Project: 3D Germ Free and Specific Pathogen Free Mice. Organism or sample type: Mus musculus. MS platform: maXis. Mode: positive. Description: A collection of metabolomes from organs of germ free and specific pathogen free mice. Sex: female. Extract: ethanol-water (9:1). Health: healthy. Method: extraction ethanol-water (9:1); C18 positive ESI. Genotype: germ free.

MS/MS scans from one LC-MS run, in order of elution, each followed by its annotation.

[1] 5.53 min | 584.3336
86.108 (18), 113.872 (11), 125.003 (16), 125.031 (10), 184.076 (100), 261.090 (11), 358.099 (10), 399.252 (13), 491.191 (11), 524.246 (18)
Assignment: Composition C30H51NO8P+; not identified further. Class: Glycerophospholipids. (p = 0.91)

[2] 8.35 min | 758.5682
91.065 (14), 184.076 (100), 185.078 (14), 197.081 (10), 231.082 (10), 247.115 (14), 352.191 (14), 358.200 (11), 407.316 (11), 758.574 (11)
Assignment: C42H81NO8P+; most likely C42H80NO8P as [M+H]+. No structure assigned. Class: Glycerophospholipids. (p = 0.95).
Peak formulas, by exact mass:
  m/z 758.574 precursor
  m/z 407.316 C25H43O4+
  m/z 352.191 C22H26NO3+
  m/z 197.081 C10H13O4+

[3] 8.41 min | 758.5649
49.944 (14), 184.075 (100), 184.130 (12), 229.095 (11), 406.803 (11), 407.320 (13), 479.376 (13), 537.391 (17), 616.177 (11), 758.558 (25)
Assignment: Fragments are those of a phosphatidylcholine. Mass fits PC 34:2, C42H80NO8P, as [M+H]+.
Peak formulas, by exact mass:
  m/z 537.391 C28H58O7P+
  m/z 407.320 C28H41NO+•
  m/z 229.095 C10H15NO5+•

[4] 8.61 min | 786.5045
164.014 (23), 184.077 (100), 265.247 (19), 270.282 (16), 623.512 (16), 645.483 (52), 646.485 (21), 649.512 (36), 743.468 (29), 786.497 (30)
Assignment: Composition C43H74NNaO8P+; not identified further. Class: Glycerophospholipids. This ion alone may not settle the call. (p = 0.95)

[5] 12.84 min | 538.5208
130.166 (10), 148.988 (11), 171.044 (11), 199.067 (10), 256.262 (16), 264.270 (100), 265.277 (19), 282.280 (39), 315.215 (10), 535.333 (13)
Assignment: Fragments are those of a ceramide. Mass fits Cer 18:1;O2/16:0, C34H67NO3, as [M+H]+. Double-bond positions are not determined.
Peak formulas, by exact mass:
  m/z 282.280 C18H36NO+
  m/z 264.270 C18H34N+
  m/z 256.262 C16H34NO+
